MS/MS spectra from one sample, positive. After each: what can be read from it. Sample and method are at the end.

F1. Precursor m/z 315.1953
91.054[24.3%] C7H7+;
105.069[30.4%] C8H9+;
107.085[18.3%] C8H11+;
119.085[25.1%] C9H11+ loss of C11H16O3;
131.085[19.9%];
133.101[39.9%];
143.085[18.4%] C11H11+ loss of C9H16O3;
297.185[22.8%] C20H25O2+ loss of H2O;
299.201[24.1%];
315.196[100.0%] precursor
Result: Ion formula C20H27O3+; adduct and structure open. Estimated probability 1.00. tR 562 s.

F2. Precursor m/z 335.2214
93.069[17.8%] C7H9+;
105.069[22.8%] C8H9+;
119.085[26.0%] C9H11+;
131.085[22.4%];
143.085[18.7%] C11H11+ loss of C9H20O4;
227.143[20.0%];
255.139[27.8%];
273.148[100.0%] C17H21O3+ loss of C3H10O;
333.242[31.2%];
335.221[19.9%] precursor
Result: Ion formula C20H31O4+; adduct and structure open. Estimated probability 0.99. tR 576 s.

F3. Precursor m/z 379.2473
105.069[27.7%] C8H9+;
127.075[39.9%] C7H11O2+;
131.085[31.2%];
143.085[54.2%] C11H11+;
155.085[43.2%] C12H11+;
157.101[28.1%];
169.101[32.8%];
197.132[92.3%];
283.206[100.0%] C20H27O+ loss of C2H8O4;
301.216[52.5%] C20H29O2+ loss of C2H6O3
Result: Ion formula C22H35O5+; adduct and structure open. Estimated probability 1.00. tR 561 s.

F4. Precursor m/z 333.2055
91.054[18.3%] C7H7+;
105.069[23.9%] C8H9+;
119.085[26.4%] C9H11+;
131.085[23.9%];
145.101[15.8%];
157.102[17.3%];
159.080[14.7%] C11H11O+ loss of C9H18O3;
255.138[26.4%] C17H19O2+ loss of C3H10O2;
273.149[100.0%] C17H21O3+ loss of C3H8O;
315.197[21.8%]
Result: Ion formula C20H29O4+; adduct and structure open. Estimated probability 0.99. tR 572 s.

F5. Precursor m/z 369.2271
81.069[11.8%] C6H9+;
95.085[7.9%] C7H11+;
109.065[8.4%] C7H9O+;
111.044[11.4%] C6H7O2+;
121.101[7.2%];
137.059[100.0%] C8H9O2+;
149.096[8.0%] C10H13O+;
277.180[68.8%] C17H25O3+ loss of C3H8O3;
351.216[20.6%] C20H31O5+ loss of H2O;
369.228[10.0%] precursor
Result: The ion is best explained as C20H33O6+. tR 569 s.

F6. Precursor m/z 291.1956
105.069[26.0%] C8H9+ loss of C10H18O3;
111.080[28.1%] C7H11O+ loss of C11H16O2;
119.085[23.7%] C9H11+ loss of C9H16O3;
123.080[32.9%] C8H11O+ loss of C10H16O2;
147.117[29.7%];
151.075[80.3%] C9H11O2+ loss of C9H16O;
207.138[44.6%] C13H19O2+ loss of C5H8O;
233.153[24.4%] C15H21O2+ loss of C3H6O;
273.185[31.8%] C18H25O2+ loss of H2O;
291.196[100.0%] precursor
Result: Ion formula C18H27O3+; adduct and structure open. Estimated probability 0.99. tR 552 s.

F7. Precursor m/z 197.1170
79.054[10.3%] C6H7+ loss of C5H10O3;
91.054[49.8%] C7H7+ loss of C4H10O3;
105.070[51.3%] C8H9+ loss of C3H8O3;
107.085[44.1%] C8H11+ loss of C3H6O3;
109.100[6.5%] C8H13+ loss of C3H4O3;
119.085[11.2%] C9H11+ loss of C2H6O3;
133.101[63.5%];
135.117[31.4%];
179.107[77.0%] C11H15O2+ loss of H2O;
197.118[100.0%]
Result: Tentative: Loliolide (C11H16O3, [M+H]+), C12=CC(=O)OC1(C)CC(O)CC2(C)C, or a close isomer. Compound class: Organoheterocyclic compounds / Benzofurans. tR 184 s.

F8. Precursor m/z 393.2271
105.070[13.7%] C8H9+;
127.075[12.5%] C7H11O2+;
133.101[17.0%];
145.101[15.4%];
269.190[13.0%] C19H25O+ loss of C3H8O5;
281.190[14.0%] C20H25O+ loss of C2H8O5;
297.185[20.7%] C20H25O2+ loss of C2H8O4;
315.196[100.0%] C20H27O3+ loss of C2H6O3;
333.206[48.9%] C20H29O4+ loss of C2H4O2;
393.228[17.9%] precursor
Result: Ion formula C22H33O6+; adduct and structure open. Estimated probability 1.00. tR 570 s.

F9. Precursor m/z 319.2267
105.070[34.7%] C8H9+;
109.064[32.2%] C7H9O+;
119.086[38.8%] C9H11+;
121.101[33.7%];
133.101[34.6%];
139.112[97.8%] C9H15O+ loss of C11H16O2;
145.101[33.4%];
301.217[52.1%];
317.211[40.4%];
319.227[100.0%] precursor
Result: Ion formula C20H31O3+; adduct and structure open. Estimated probability 1.00. tR 546 s.

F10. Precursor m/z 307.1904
67.053[3.9%];
81.069[3.9%];
109.101[100.0%] C8H13+ loss of C10H14O4;
110.104[8.2%];
127.112[9.6%] C8H15O+ loss of C10H12O3;
137.060[12.0%] C8H9O2+ loss of C10H18O2;
261.993[9.5%];
289.180[4.7%];
305.048[7.7%];
307.191[13.1%] precursor
Result: Ion formula C18H27O4+; adduct and structure open. Estimated probability 0.99. tR 469 s.

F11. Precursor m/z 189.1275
91.054[25.7%] C7H7+ loss of C6H10O;
105.070[19.1%] C8H9+ loss of C5H8O;
119.086[19.3%] C9H11+ loss of C4H6O;
131.085[20.1%];
141.070[16.5%] C11H9+ loss of C2H8O;
145.101[15.7%];
147.117[33.6%];
156.094[17.0%];
159.081[21.6%] C11H11O+ loss of C2H6;
189.128[100.0%] precursor
Result: Ion formula C13H17O+; adduct and structure open. Estimated probability 0.93. tR 490 s.

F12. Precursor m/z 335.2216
107.085[34.3%] C8H11+;
119.085[72.8%] C9H11+;
127.112[33.3%] C8H15O+;
131.086[44.5%];
183.117[100.0%];
269.191[78.7%];
287.201[44.4%] C19H27O2+ loss of CH4O2;
299.201[34.1%];
317.212[87.4%];
335.222[97.0%] precursor
Result: Ion formula C20H31O4+; adduct and structure open. Estimated probability 1.00. tR 476 s.

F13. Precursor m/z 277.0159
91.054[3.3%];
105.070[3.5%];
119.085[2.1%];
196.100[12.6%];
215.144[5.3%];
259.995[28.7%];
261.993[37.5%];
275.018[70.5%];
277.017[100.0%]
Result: Unassigned. tR 538 s.

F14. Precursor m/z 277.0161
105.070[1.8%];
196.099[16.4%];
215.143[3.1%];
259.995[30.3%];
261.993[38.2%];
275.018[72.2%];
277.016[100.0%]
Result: No annotation. tR 540 s.

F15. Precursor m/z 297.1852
93.069[12.0%] C7H9+;
105.070[23.1%] C8H9+ loss of C12H16O2;
119.086[13.0%] C9H11+ loss of C11H14O2;
133.101[68.1%];
145.102[14.0%];
157.101[12.9%];
159.117[13.2%];
183.116[10.4%];
195.117[9.8%] C15H15+ loss of C5H10O2;
297.185[100.0%] precursor
Result: Ion formula C20H25O2+; adduct and structure open. Estimated probability 1.00. tR 508 s.

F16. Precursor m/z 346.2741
95.085[18.9%] C7H11+;
105.069[16.7%] C8H9+;
107.086[16.0%] C8H11+;
119.085[18.2%] C9H11+;
133.101[19.9%];
135.117[19.9%];
145.102[16.3%];
175.149[17.5%];
269.227[27.6%] C20H29+ loss of C2H7NO2;
346.274[100.0%] precursor
Result: Ion formula C22H36NO2+; adduct and structure open. Estimated probability 0.99. tR 520 s.

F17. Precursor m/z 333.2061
91.054[11.8%] C7H7+;
105.069[12.4%] C8H9+;
107.085[14.1%] C8H11+;
109.101[100.0%] C8H13+;
119.086[13.2%] C9H11+;
135.080[27.9%] C9H11O+ loss of C11H18O3;
137.096[13.1%] C9H13O+ loss of C11H16O3;
163.076[16.8%] C10H11O2+ loss of C10H18O2;
315.196[11.3%] C20H27O3+ loss of H2O;
333.207[26.3%] precursor
Result: Ion formula C20H29O4+; adduct and structure open. Estimated probability 1.00. tR 538 s.

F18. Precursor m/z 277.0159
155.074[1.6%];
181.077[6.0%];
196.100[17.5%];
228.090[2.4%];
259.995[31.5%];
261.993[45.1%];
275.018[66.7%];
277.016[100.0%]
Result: Unassigned. tR 543 s.

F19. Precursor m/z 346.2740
93.069[22.4%] C7H9+;
105.070[28.2%] C8H9+;
107.085[16.8%] C8H11+;
109.101[23.6%] C8H13+;
119.085[25.3%] C9H11+;
131.086[18.5%];
133.100[17.5%];
145.100[20.2%];
269.228[21.7%];
346.274[100.0%] precursor
Result: Ion formula C22H36NO2+; adduct and structure open. Estimated probability 0.99. tR 542 s.

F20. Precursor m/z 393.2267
107.085[4.8%] C8H11+;
133.101[4.7%];
135.117[10.0%];
161.096[4.9%] C11H13O+;
179.107[23.7%] C11H15O2+;
197.117[100.0%]
Result: Ion formula C22H33O6+; adduct and structure open. Estimated probability 1.00. tR 325 s.

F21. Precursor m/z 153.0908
79.054[5.2%] C6H7+ loss of C3H6O2;
91.054[10.8%] C7H7+ loss of C2H6O2;
111.044[100.0%] C6H7O2+ loss of C3H6;
153.091[25.8%] precursor
Result: C9H13O2+; most likely C9H12O2 as [M+H]+. No structure assigned. Estimated probability 0.92. tR 367 s.
Possible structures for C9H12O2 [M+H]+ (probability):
- cyclopropyl(3,4-dihydro-2H-pyran-5-yl)methanone, O=C(C1=COCCC1)C1CC1 22%
- 2-Isopropoxyphenol, CC(C)Oc1ccccc1O 8%
- 2-methyl-4-methylidene-3-propan-2-yloxycyclobut-2-en-1-one, C=C1C(=O)C(C)=C1OC(C)C 4%
- something else 66%

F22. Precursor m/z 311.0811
80.049[1.5%] C5H6N+;
92.049[39.2%] C6H6N+ from *c1ccc(N)cc1;
108.044[60.3%] C6H6NO+;
125.059[1.6%] C7H9O2+ loss of C5H6N4O2S;
127.050[5.4%] C5H7N2O2+ loss of C7H8N2O2S;
154.061[8.6%] C6H8N3O2+ from *Nc1cc(OC)nc(OC)n1;
156.077[72.3%] C6H10N3O2+ from *Nc1cc(OC)nc(OC)n1;
173.059[6.8%];
311.081[100.0%] precursor
Result: Putatively Sulfadimethoxine (C12H14N4O4S, [M+H]+): COc1cc(NS(=O)(=O)c2ccc(N)cc2)nc(OC)n1. Belongs to Benzenoids > Benzene and substituted derivatives. tR 421 s.

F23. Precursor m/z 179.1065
79.053[7.7%] C6H7+ loss of C5H8O2;
91.054[31.3%] C7H7+ loss of C4H8O2;
93.069[8.7%] C7H9+ loss of C4H6O2;
105.069[45.0%] C8H9+ loss of C3H6O2;
107.086[17.9%] C8H11+ loss of C3H4O2;
117.070[5.8%] C9H9+ loss of C2H6O2;
119.086[6.9%] C9H11+ loss of C2H4O2;
133.101[38.9%];
161.096[14.3%] C11H13O+ loss of H2O;
179.107[100.0%] precursor
Result: Ion formula C11H15O2+; adduct and structure open. Estimated probability 1.00. May be an in-source fragment of F20. tR 325 s.

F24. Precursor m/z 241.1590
91.054[10.7%] C7H7+ loss of C10H14O;
105.069[11.0%] C8H9+ loss of C9H12O;
119.085[16.1%] C9H11+ loss of C8H10O;
143.085[16.0%] C11H11+ loss of C6H10O;
157.101[18.7%];
181.101[9.7%] C14H13+ loss of C3H8O;
183.116[12.4%];
199.112[10.3%] C14H15O+ loss of C3H6;
223.148[25.3%] C17H19+ loss of H2O;
241.159[100.0%] precursor
Result: Ion formula C17H21O+; adduct and structure open. Estimated probability 0.96. tR 494 s.

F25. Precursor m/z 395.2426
99.080[52.0%] C6H11O+;
127.075[78.8%] C7H11O2+;
143.085[33.3%] C11H11+;
195.117[58.1%] C15H15+;
213.128[49.5%];
281.190[62.0%] C20H25O+ loss of C2H10O5;
299.201[62.5%] C20H27O2+ loss of C2H8O4;
315.195[100.0%] C20H27O3+ loss of C2H8O3;
317.211[48.0%] C20H29O3+ loss of C2H6O3;
333.207[39.3%]
Result: Ion formula C22H35O6+; adduct and structure open. Estimated probability 0.98. tR 571 s.

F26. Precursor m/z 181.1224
79.053[6.5%] C6H7+ loss of C5H10O2;
91.054[11.1%] C7H7+ loss of C4H10O2;
93.069[14.5%] C7H9+ loss of C4H8O2;
95.085[7.6%] C7H11+ loss of C4H6O2;
105.069[8.7%] C8H9+ loss of C3H8O2;
107.085[19.4%] C8H11+ loss of C3H6O2;
121.101[10.1%];
135.117[17.7%];
163.112[13.2%] C11H15O+ loss of H2O;
181.122[100.0%] precursor
Result: Level 3: C11H16O2 | [M+H]+ | Dihydroactinidiolide or isomer | CC1(C)CCCC2(C)OC(=O)C=C12. Compound class: Organoheterocyclic compounds / Benzofurans. tR 501 s.

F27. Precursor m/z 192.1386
91.054[60.6%] C7H7+ loss of C5H11NO;
100.075[3.3%];
109.064[4.0%];
119.049[100.0%] C8H7O+ loss of C4H11N;
192.139[89.2%] precursor
Result: Ion formula C12H18NO+; adduct and structure open. Class: Benzene and substituted derivatives. Estimated probability 1.00. tR 513 s.

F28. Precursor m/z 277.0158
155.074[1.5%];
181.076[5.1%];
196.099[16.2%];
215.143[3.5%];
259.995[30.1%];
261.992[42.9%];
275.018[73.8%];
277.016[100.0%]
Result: Unassigned. tR 541 s.

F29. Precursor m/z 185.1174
79.054[4.4%] C6H7+ loss of C4H10O3;
91.054[11.4%] C7H7+ loss of C3H10O3;
107.085[10.8%] C8H11+ loss of C2H6O3;
111.044[100.0%] C6H7O2+ loss of C4H10O;
125.096[7.6%] C8H13O+ loss of C2H4O2;
135.081[3.2%];
153.091[87.9%] C9H13O2+ loss of CH4O;
167.107[4.6%] C10H15O2+ loss of H2O;
185.118[2.3%]
Result: Ion formula C10H17O3+; adduct and structure open. Estimated probability 0.98. tR 509 s.

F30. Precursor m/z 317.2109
91.054[32.0%] C7H7+;
105.069[39.1%] C8H9+;
119.085[41.8%] C9H11+ loss of C11H18O3;
131.085[32.4%];
133.101[31.9%];
145.101[37.2%];
157.101[41.2%];
283.205[34.5%];
300.208[53.7%] C20H28O2+•;
317.211[100.0%] precursor
Result: Ion formula C20H29O3+; adduct and structure open. Estimated probability 1.00. tR 577 s.
Possible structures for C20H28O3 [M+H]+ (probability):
- Antiquorin, C=C1CC23CCC4C(C)(C)C(=O)CCC4(C)C2CC1C(O)C3=O 7%
- 11beta-Hydroxyatis-16-ene-3,14-dione, C=C1CC23CCC4C(C)(C)C(=O)CCC4(C)C2C(O)C1CC3=O 3%
- something else 90%

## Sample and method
Species: Dictyota pulchella
MS platform: impact II
Preparation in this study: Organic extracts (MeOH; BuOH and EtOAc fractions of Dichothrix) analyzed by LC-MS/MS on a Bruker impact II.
Dataset: Sea Urchin Feeding studies
MassIVE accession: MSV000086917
